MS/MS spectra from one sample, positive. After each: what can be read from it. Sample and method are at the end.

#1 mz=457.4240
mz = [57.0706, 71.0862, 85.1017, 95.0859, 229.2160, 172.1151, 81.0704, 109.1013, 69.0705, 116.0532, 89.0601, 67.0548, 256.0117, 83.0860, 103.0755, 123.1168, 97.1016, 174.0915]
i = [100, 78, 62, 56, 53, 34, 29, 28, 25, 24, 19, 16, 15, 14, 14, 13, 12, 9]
ion = ["C4H9+", "C5H11+", "C6H13+", "C7H11+", "C14H29O2+", "", "C6H9+", "C8H13+", "C5H9+", "", "", "C5H7+", "", "C6H11+", "C5H11O2+", "C9H15+", "C7H13+", ""]
Result: The ion is C28H57O4+. Observed at 2144 s.

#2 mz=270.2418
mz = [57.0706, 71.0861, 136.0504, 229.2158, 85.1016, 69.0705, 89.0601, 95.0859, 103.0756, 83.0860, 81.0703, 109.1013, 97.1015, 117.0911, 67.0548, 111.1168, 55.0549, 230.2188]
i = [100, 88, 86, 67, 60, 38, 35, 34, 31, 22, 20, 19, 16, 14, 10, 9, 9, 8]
ion = ["C4H9+", "C5H11+", "", "C14H29O2+ loss of C2H3N", "C6H13+", "C5H9+", "", "C7H11+", "C5H11O2+", "C6H11+", "C6H9+", "C8H13+", "C7H13+", "C6H13O2+", "C5H7+", "C8H15+", "C4H7+", ""]
Result: The ion is C16H32NO2+. Observed at 2152 s.

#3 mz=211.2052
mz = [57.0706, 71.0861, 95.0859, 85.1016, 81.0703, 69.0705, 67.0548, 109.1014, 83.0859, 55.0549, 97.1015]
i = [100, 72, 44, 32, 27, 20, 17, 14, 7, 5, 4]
ion = ["C4H9+", "C5H11+", "C7H11+", "C6H13+", "C6H9+", "C5H9+", "C5H7+", "C8H13+", "C6H11+", "C4H7+", "C7H13+"]
Result: The ion is C14H27O+. Likely class: Fatty Acyls. Observed at 2158 s.

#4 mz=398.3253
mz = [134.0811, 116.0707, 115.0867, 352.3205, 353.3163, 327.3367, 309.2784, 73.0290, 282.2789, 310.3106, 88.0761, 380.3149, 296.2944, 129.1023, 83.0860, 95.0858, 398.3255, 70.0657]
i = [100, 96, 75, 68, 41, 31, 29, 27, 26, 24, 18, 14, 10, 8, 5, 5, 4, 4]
ion = ["C5H12NO3+", "C5H10NO2+", "", "", "", "", "C20H37O2+ loss of C3H7NO2", "C3H5O2+", "C18H36NO+", "C20H40NO+ loss of C3H4O3", "C4H10NO+", "", "C19H38NO+", "", "C6H11+", "C7H11+", "C23H44NO4+ precursor", "C4H8N+"]
Result: The ion is C23H44NO4+. Likely class: Fatty Acyls. Observed at 2214 s.

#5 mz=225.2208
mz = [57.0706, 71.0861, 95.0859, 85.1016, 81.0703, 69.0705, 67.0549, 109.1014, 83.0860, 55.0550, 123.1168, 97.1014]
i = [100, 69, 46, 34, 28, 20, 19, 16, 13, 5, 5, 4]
ion = ["C4H9+", "C5H11+", "C7H11+", "C6H13+", "C6H9+", "C5H9+", "C5H7+", "C8H13+", "C6H11+", "C4H7+", "C9H15+", "C7H13+"]
Result: The ion is C15H29O+. Likely class: Fatty Acyls. Observed at 2280 s.

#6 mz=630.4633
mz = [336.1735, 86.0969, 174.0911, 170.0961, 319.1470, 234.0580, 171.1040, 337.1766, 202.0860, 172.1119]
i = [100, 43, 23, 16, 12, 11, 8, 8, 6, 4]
ion = ["C22H24O3+•", "C5H12N+", "C11H12NO+", "C12H12N+", "", "C12H12NO2S+", "", "", "C12H12NO2+", "C12H14N+"]
Result: The ion is C37H64N3O3S+. Likely class: Naphthalenes. Observed at 2312 s.

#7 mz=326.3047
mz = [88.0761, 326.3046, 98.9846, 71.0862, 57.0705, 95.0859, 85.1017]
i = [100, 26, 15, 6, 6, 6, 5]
ion = ["C4H10NO+", "C20H40NO2+ precursor", "", "C5H11+", "C4H9+", "C7H11+", "C6H13+"]
Result: The ion is C20H40NO2+. Observed at 2392 s.

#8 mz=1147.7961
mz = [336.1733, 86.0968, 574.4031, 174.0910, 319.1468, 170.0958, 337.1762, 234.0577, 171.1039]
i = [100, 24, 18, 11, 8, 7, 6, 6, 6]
ion = ["", "C5H12N+", "", "C11H12NO+", "", "", "", "", ""]
Result: The ion is C66H111N6O6S2+. Observed at 2533 s.
Structure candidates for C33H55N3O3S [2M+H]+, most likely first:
  CCCCCCCCCCCCCCCC(=O)NCCCCCNS(=O)(=O)c1cccc2c(N(C)C)cccc12 (in silico) (20%)
  other (80%)

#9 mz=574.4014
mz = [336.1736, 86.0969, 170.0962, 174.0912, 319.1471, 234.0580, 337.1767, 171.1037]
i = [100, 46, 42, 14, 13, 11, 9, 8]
ion = ["C17H26N3O2S+", "C5H12N+", "C12H12N+", "C11H12NO+", "C17H23N2O2S+", "C12H12NO2S+", "", ""]
Result: Likely formula C33H55N3O3S ([M+H]+, ion C33H56N3O3S+). Likely class: Naphthalenes. Observed at 2544 s.
Structure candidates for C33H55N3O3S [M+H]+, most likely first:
  CCCCCCCCCCCCCCCC(=O)NCCCCCNS(=O)(=O)c1cccc2c(N(C)C)cccc12 (in silico) (22%)
  other (78%)

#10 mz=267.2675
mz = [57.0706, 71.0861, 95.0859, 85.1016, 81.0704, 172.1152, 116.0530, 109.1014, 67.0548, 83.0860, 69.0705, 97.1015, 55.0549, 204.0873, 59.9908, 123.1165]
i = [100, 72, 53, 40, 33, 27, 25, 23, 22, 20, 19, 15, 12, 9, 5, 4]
ion = ["C4H9+", "C5H11+", "C7H11+", "C6H13+", "C6H9+", "", "", "C8H13+", "C5H7+", "C6H11+", "C5H9+", "C7H13+", "C4H7+", "", "", "C9H15+"]
Result: The ion is C18H35O+. Likely class: Fatty Acyls. Observed at 2644 s.

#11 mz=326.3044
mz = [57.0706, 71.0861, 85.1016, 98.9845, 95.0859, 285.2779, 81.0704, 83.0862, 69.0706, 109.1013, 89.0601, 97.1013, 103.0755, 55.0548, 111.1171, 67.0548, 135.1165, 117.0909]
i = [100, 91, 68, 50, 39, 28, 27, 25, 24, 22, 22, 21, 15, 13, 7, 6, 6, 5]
ion = ["C4H9+", "C5H11+", "C6H13+", "", "C7H11+", "", "C6H9+", "C6H11+", "C5H9+", "C8H13+", "", "C7H13+", "C5H11O2+", "C4H7+", "C8H15+", "C5H7+", "C10H15+", "C6H13O2+"]
Result: The ion is C20H40NO2+. Observed at 2645 s.

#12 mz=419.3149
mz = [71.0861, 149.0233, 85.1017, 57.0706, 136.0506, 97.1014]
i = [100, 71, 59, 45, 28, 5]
ion = ["C5H11+", "C8H5O3+", "C6H13+", "C4H9+", "", "C7H13+"]
Result: The ion is C26H43O4+. Likely class: Benzene and substituted derivatives. Observed at 2672 s.

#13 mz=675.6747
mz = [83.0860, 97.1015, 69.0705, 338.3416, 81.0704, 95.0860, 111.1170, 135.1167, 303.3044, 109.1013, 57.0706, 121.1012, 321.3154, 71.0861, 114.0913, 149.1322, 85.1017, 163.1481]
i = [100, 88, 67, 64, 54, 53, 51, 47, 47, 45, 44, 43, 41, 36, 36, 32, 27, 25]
ion = ["C6H11+", "C7H13+", "C5H9+", "C22H44NO+", "C6H9+", "C7H11+", "C8H15+", "C10H15+", "C22H39+", "C8H13+", "C4H9+", "C9H13+", "C22H41O+", "C5H11+", "C6H12NO+", "C11H17+", "C6H13+", "C12H19+"]
Result: The ion is C44H87N2O2+. Likely class: Fatty Acyls. Observed at 2697 s.

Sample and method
Source given for the study: environmental samples
Method: carboxylic derivatization
Dataset: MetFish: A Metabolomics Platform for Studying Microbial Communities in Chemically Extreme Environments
